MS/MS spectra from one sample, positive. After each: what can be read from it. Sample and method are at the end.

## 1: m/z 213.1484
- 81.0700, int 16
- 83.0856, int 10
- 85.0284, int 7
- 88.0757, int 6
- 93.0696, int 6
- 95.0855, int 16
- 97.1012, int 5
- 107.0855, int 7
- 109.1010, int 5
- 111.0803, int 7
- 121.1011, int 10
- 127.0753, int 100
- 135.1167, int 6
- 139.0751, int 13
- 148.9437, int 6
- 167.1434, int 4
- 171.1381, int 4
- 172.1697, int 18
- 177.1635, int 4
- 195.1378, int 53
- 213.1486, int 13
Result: Composition C12H21O3+; not identified further. RT 604 s.
Peaks: m/z 81.0700 C6H9+; m/z 83.0856 C6H11+; m/z 85.0284 C4H5O2+; m/z 93.0696 C7H9+; m/z 95.0855 C7H11+; m/z 97.1012 C7H13+; m/z 107.0855 C8H11+; m/z 109.1010 C8H13+; m/z 111.0803 C7H11O+; m/z 121.1011 C9H13+; m/z 127.0753 C7H11O2+; m/z 135.1167 C10H15+; m/z 139.0751 C8H11O2+; m/z 167.1434 C11H19O+; m/z 171.1381 C10H19O2+; m/z 195.1378 C12H19O2+; m/z 213.1486 C12H21O3+ (precursor)

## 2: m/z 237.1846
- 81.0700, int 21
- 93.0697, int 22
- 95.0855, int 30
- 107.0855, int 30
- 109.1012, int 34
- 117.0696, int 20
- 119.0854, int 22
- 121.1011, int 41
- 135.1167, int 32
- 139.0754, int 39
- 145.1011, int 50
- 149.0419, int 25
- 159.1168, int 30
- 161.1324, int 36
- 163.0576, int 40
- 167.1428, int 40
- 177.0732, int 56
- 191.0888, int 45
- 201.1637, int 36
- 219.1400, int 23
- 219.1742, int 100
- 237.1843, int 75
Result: Composition C15H25O2+; not identified further. RT 615 s.
Peaks: m/z 81.0700 C6H9+; m/z 93.0697 C7H9+; m/z 95.0855 C7H11+; m/z 107.0855 C8H11+; m/z 109.1012 C8H13+; m/z 117.0696 C9H9+; m/z 119.0854 C9H11+; m/z 121.1011 C9H13+; m/z 135.1167 C10H15+; m/z 139.0754 C8H11O2+; m/z 159.1168 C12H15+; m/z 161.1324 C12H17+; m/z 167.1428 C11H19O+; m/z 201.1637 C15H21+; m/z 219.1742 C15H23O+; m/z 237.1843 C15H25O2+ (precursor)

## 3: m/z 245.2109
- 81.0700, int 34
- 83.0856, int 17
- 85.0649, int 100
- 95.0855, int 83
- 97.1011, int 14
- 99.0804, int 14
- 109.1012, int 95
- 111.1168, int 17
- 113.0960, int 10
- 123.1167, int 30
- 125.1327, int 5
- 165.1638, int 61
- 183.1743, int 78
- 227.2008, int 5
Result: Composition C14H29O3+; not identified further. RT 613 s.
Peaks: m/z 81.0700 C6H9+; m/z 83.0856 C6H11+; m/z 85.0649 C5H9O+; m/z 95.0855 C7H11+; m/z 97.1011 C7H13+; m/z 99.0804 C6H11O+; m/z 109.1012 C8H13+; m/z 111.1168 C8H15+; m/z 113.0960 C7H13O+; m/z 123.1167 C9H15+; m/z 125.1327 C9H17+; m/z 165.1638 C12H21+; m/z 183.1743 C12H23O+; m/z 227.2008 C14H27O2+

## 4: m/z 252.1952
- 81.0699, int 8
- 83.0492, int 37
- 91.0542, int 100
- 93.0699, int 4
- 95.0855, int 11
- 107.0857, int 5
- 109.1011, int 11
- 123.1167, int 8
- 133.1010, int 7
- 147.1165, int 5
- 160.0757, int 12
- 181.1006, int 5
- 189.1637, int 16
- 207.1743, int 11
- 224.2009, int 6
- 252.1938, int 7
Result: Composition C15H26NO2+; not identified further. RT 597 s.
Peaks: m/z 81.0699 C6H9+; m/z 83.0492 C5H7O+; m/z 91.0542 C7H7+; m/z 93.0699 C7H9+; m/z 95.0855 C7H11+; m/z 107.0857 C8H11+; m/z 109.1011 C8H13+; m/z 123.1167 C9H15+; m/z 133.1010 C10H13+; m/z 147.1165 C11H15+; m/z 189.1637 C14H21+; m/z 207.1743 C14H23O+; m/z 224.2009 C14H26NO+; m/z 252.1938 C15H26NO2+ (precursor)

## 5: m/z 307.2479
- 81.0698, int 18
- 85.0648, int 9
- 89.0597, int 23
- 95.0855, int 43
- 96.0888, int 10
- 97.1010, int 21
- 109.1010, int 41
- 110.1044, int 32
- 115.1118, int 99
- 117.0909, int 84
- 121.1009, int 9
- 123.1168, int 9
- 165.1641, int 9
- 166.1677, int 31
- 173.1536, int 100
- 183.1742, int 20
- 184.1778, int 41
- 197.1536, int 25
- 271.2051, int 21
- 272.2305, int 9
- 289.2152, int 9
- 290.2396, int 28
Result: Ion C16H35O5+, likely [M+H]+ of C16H34O5; structure open. Likely class: Organooxygen compounds. RT 608 s.
Peaks: m/z 81.0698 C6H9+; m/z 85.0648 C5H9O+; m/z 89.0597 C4H9O2+; m/z 95.0855 C7H11+; m/z 97.1010 C7H13+; m/z 109.1010 C8H13+; m/z 115.1118 C7H15O+; m/z 117.0909 C6H13O2+; m/z 121.1009 C9H13+; m/z 123.1168 C9H15+; m/z 165.1641 C12H21+; m/z 173.1536 C10H21O2+

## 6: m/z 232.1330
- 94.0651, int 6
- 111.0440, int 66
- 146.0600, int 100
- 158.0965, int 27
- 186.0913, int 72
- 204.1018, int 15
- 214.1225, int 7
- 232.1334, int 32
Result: Ion C14H18NO2+, likely [M+H]+ of C14H17NO2; structure open. RT 604 s.
Peaks: m/z 94.0651 C6H8N+; m/z 111.0440 C6H7O2+; m/z 146.0600 C9H8NO+; m/z 158.0965 C11H12N+; m/z 186.0913 C12H12NO+; m/z 204.1018 C12H14NO2+; m/z 214.1225 C14H16NO+; m/z 232.1334 C14H18NO2+ (precursor)

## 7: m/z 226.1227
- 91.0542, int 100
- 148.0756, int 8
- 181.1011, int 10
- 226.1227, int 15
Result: Composition C15H16NO+; not identified further. RT 614 s.
Peaks: m/z 91.0542 C7H7+; m/z 148.0756 C9H10NO+; m/z 181.1011 C14H13+; m/z 226.1227 C15H16NO+ (precursor)

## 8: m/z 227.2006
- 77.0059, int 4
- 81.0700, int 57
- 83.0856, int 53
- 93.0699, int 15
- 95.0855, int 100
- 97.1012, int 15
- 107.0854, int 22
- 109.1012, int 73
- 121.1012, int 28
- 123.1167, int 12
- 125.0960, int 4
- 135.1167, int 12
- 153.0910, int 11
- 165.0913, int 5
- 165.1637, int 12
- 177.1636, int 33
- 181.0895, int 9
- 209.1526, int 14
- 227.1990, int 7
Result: Composition C14H27O2+; not identified further. RT 606 s.
Peaks: m/z 81.0700 C6H9+; m/z 83.0856 C6H11+; m/z 93.0699 C7H9+; m/z 95.0855 C7H11+; m/z 97.1012 C7H13+; m/z 107.0854 C8H11+; m/z 109.1012 C8H13+; m/z 121.1012 C9H13+; m/z 123.1167 C9H15+; m/z 125.0960 C8H13O+; m/z 165.1637 C12H21+; m/z 177.1636 C13H21+; m/z 227.1990 C14H27O2+ (precursor)

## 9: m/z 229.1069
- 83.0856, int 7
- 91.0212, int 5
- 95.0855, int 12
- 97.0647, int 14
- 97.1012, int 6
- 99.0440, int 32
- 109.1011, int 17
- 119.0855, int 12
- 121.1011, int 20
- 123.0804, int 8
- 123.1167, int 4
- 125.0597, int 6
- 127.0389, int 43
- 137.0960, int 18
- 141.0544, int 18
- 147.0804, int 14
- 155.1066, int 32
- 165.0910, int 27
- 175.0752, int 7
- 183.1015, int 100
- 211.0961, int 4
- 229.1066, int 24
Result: Ion C11H17O5+, likely [M+H]+ of C11H16O5; structure open. RT 618 s.
Peaks: m/z 83.0856 C6H11+; m/z 95.0855 C7H11+; m/z 97.0647 C6H9O+; m/z 97.1012 C7H13+; m/z 99.0440 C5H7O2+; m/z 109.1011 C8H13+; m/z 119.0855 C9H11+; m/z 121.1011 C9H13+; m/z 123.0804 C8H11O+; m/z 123.1167 C9H15+; m/z 125.0597 C7H9O2+; m/z 127.0389 C6H7O3+; m/z 137.0960 C9H13O+; m/z 141.0544 C7H9O3+; m/z 147.0804 C10H11O+; m/z 155.1066 C9H15O2+; m/z 165.0910 C10H13O2+; m/z 175.0752 C11H11O2+; m/z 183.1015 C10H15O3+; m/z 211.0961 C11H15O4+; m/z 229.1066 C11H17O5+ (precursor)

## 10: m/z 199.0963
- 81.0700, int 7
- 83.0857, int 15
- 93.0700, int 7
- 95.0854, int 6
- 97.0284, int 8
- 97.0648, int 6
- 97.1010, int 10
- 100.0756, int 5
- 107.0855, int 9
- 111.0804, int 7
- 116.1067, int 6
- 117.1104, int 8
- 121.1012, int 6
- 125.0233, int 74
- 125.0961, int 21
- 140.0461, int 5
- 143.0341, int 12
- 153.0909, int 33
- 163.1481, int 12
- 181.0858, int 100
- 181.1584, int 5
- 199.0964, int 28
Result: Composition C10H15O4+; not identified further. RT 618 s.
Peaks: m/z 81.0700 C6H9+; m/z 83.0857 C6H11+; m/z 93.0700 C7H9+; m/z 95.0854 C7H11+; m/z 97.0284 C5H5O2+; m/z 97.0648 C6H9O+; m/z 97.1010 C7H13+; m/z 107.0855 C8H11+; m/z 111.0804 C7H11O+; m/z 121.1012 C9H13+; m/z 125.0233 C6H5O3+; m/z 125.0961 C8H13O+; m/z 143.0341 C6H7O4+; m/z 153.0909 C9H13O2+; m/z 181.0858 C10H13O3+; m/z 199.0964 C10H15O4+ (precursor)

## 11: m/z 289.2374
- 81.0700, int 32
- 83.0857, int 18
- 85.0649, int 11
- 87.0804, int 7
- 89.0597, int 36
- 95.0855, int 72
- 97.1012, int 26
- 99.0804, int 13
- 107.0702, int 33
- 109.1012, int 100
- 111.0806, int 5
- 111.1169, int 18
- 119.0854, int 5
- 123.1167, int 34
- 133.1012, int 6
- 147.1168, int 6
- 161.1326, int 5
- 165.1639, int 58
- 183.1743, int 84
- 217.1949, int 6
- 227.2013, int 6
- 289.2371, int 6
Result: Composition C16H33O4+; not identified further. RT 610 s.
Peaks: m/z 81.0700 C6H9+; m/z 83.0857 C6H11+; m/z 85.0649 C5H9O+; m/z 87.0804 C5H11O+; m/z 95.0855 C7H11+; m/z 97.1012 C7H13+; m/z 99.0804 C6H11O+; m/z 107.0702 C4H11O3+; m/z 109.1012 C8H13+; m/z 111.0806 C7H11O+; m/z 111.1169 C8H15+; m/z 119.0854 C9H11+; m/z 123.1167 C9H15+; m/z 133.1012 C10H13+; m/z 147.1168 C11H15+; m/z 183.1743 C12H23O+; m/z 217.1949 C16H25+; m/z 227.2013 C14H27O2+; m/z 289.2371 C16H33O4+ (precursor)

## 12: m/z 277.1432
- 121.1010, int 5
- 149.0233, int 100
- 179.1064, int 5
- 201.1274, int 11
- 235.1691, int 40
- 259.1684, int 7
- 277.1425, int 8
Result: Composition C16H21O4+; not identified further. RT 613 s.
Peaks: m/z 121.1010 C9H13+; m/z 149.0233 C8H5O3+; m/z 179.1064 C11H15O2+; m/z 201.1274 C14H17O+; m/z 277.1425 C16H21O4+ (precursor)

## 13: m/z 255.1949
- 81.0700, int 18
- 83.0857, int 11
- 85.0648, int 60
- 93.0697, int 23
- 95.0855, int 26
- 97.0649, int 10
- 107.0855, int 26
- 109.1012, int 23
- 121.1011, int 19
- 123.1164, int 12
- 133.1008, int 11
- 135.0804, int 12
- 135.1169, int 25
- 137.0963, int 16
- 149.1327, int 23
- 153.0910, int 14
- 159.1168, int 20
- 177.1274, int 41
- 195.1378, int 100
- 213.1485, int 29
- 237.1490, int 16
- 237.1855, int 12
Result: Composition C15H27O3+; not identified further. RT 610 s.
Peaks: m/z 81.0700 C6H9+; m/z 83.0857 C6H11+; m/z 85.0648 C5H9O+; m/z 93.0697 C7H9+; m/z 95.0855 C7H11+; m/z 97.0649 C6H9O+; m/z 107.0855 C8H11+; m/z 109.1012 C8H13+; m/z 121.1011 C9H13+; m/z 123.1164 C9H15+; m/z 133.1008 C10H13+; m/z 135.0804 C9H11O+; m/z 135.1169 C10H15+; m/z 137.0963 C9H13O+; m/z 149.1327 C11H17+; m/z 153.0910 C9H13O2+; m/z 159.1168 C12H15+; m/z 177.1274 C12H17O+; m/z 195.1378 C12H19O2+; m/z 213.1485 C12H21O3+; m/z 237.1855 C15H25O2+

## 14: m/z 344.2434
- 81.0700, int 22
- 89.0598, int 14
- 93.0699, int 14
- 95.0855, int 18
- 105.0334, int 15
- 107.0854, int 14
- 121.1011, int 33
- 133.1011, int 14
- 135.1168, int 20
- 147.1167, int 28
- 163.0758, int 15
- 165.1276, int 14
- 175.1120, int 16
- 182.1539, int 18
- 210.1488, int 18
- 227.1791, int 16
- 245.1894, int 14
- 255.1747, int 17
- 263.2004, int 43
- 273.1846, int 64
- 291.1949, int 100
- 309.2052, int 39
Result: Ion C18H34NO5+, likely [M+NH4]+ of C18H30O5; structure open. RT 607 s.
Peaks: m/z 81.0700 C6H9+; m/z 93.0699 C7H9+; m/z 95.0855 C7H11+; m/z 105.0334 C7H5O+; m/z 107.0854 C8H11+; m/z 121.1011 C9H13+; m/z 133.1011 C10H13+; m/z 135.1168 C10H15+; m/z 147.1167 C11H15+; m/z 163.0758 C10H11O2+; m/z 165.1276 C11H17O+; m/z 175.1120 C12H15O+; m/z 182.1539 C11H20NO+; m/z 210.1488 C12H20NO2+; m/z 227.1791 C17H23+; m/z 245.1894 C17H25O+; m/z 255.1747 C18H23O+; m/z 263.2004 C17H27O2+; m/z 273.1846 C18H25O2+; m/z 291.1949 C18H27O3+; m/z 309.2052 C18H29O4+

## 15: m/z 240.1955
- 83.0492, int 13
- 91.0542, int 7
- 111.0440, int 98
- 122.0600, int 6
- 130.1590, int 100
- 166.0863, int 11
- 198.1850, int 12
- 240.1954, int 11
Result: Ion C14H26NO2+, likely [M+H]+ of C14H25NO2; structure open. RT 619 s.
Candidates for C14H25NO2 [M+H]+, with the chance of each: [5-[(octylamino)methyl]furan-2-yl]methanol, CCCCCCCCNCc1ccc(CO)o1: 45%; [5-[(dibutylamino)methyl]furan-2-yl]methanol, CCCCN(CCCC)Cc1ccc(CO)o1: 24%; [5-[[bis(2-methylpropyl)amino]methyl]furan-2-yl]methanol, CC(C)CN(Cc1ccc(CO)o1)CC(C)C: 4%; not listed: 27%
Peaks: m/z 83.0492 C5H7O+; m/z 91.0542 C7H7+; m/z 111.0440 C6H7O2+; m/z 122.0600 C7H8NO+; m/z 130.1590 C8H20N+; m/z 198.1850 C12H24NO+; m/z 240.1954 C14H26NO2+ (precursor)

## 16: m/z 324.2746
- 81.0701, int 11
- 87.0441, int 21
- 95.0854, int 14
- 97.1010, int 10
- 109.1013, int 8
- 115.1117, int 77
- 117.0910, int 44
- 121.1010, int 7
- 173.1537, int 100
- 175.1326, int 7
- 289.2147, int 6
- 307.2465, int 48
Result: Ion C16H38NO5+, likely [M+NH4]+ of C16H34O5; structure open. Likely class: Organooxygen compounds. RT 609 s.
Candidates for C16H34O5 [M+NH4]+, with the chance of each: CCCCOCC(C)OCC(C)OCC(C)OCC(C)O: 45%; 3-[3-[3-(3-butoxypropoxy)propoxy]propoxy]propan-1-ol, CCCCOCCCOCCCOCCCOCCCO: 16%; 2-[2-[2-(2-butoxypropoxy)propoxy]propoxy]propan-1-ol, CCCCOC(C)COC(C)COC(C)COC(C)CO: 4%; not listed: 35%
Peaks: m/z 81.0701 C6H9+; m/z 87.0441 C4H7O2+; m/z 95.0854 C7H11+; m/z 97.1010 C7H13+; m/z 109.1013 C8H13+; m/z 115.1117 C7H15O+; m/z 117.0910 C6H13O2+; m/z 121.1010 C9H13+; m/z 173.1537 C10H21O2+; m/z 175.1326 C9H19O3+; m/z 307.2465 C16H35O5+

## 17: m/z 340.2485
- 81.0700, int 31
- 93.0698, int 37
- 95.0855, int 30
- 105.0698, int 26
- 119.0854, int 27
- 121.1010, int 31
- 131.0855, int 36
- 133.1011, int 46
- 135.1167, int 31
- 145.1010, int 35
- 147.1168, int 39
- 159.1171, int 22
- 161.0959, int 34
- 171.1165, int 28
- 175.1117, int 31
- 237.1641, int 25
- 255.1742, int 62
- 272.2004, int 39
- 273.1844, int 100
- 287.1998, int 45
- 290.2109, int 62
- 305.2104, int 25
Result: Composition C19H34NO4+; not identified further. RT 620 s.
Peaks: m/z 81.0700 C6H9+; m/z 93.0698 C7H9+; m/z 95.0855 C7H11+; m/z 105.0698 C8H9+; m/z 119.0854 C9H11+; m/z 121.1010 C9H13+; m/z 131.0855 C10H11+; m/z 133.1011 C10H13+; m/z 135.1167 C10H15+; m/z 145.1010 C11H13+; m/z 147.1168 C11H15+; m/z 159.1171 C12H15+; m/z 161.0959 C11H13O+; m/z 171.1165 C13H15+; m/z 175.1117 C12H15O+; m/z 237.1641 C18H21+; m/z 255.1742 C18H23O+; m/z 272.2004 C18H26NO+; m/z 273.1844 C18H25O2+; m/z 287.1998 C19H27O2+; m/z 290.2109 C18H28NO2+; m/z 305.2104 C19H29O3+

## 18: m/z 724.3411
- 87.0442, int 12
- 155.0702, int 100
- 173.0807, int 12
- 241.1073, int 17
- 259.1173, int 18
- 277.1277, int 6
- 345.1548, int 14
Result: Ion C32H54NO17+, likely [M+NH4]+ of C32H50O17; structure open. Likely class: Carboxylic acids and derivatives. RT 602 s.
Candidates for C32H50O17 [M+NH4]+, with the chance of each: CC(O)CC(=O)OC(C)CC(=O)OC(C)CC(=O)OC(C)CC(=O)OC(C)CC(=O)OC(C)CC(=O)OC(C)CC(=O)OC(C)CC(=O)O (in silico): 24%; not listed: 76%
Peaks: m/z 87.0442 C4H7O2+; m/z 155.0702 C8H11O3+; m/z 173.0807 C8H13O4+; m/z 241.1073 C12H17O5+; m/z 259.1173 C12H19O6+; m/z 277.1277 C12H21O7+; m/z 345.1548 C16H25O8+

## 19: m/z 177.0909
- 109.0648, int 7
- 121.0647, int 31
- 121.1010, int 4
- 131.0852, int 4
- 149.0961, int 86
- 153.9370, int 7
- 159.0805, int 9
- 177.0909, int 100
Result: Composition C11H13O2+; not identified further. RT 602 s.
Peaks: m/z 109.0648 C7H9O+; m/z 121.0647 C8H9O+; m/z 121.1010 C9H13+; m/z 131.0852 C10H11+; m/z 149.0961 C10H13O+; m/z 159.0805 C11H11O+; m/z 177.0909 C11H13O2+ (precursor)

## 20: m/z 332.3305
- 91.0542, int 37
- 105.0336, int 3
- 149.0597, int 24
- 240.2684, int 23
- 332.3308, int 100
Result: Composition C23H42N+; not identified further. Likely class: Benzene and substituted derivatives. RT 603 s.
Peaks: m/z 91.0542 C7H7+; m/z 240.2684 C16H34N+; m/z 332.3308 C23H42N+ (precursor)
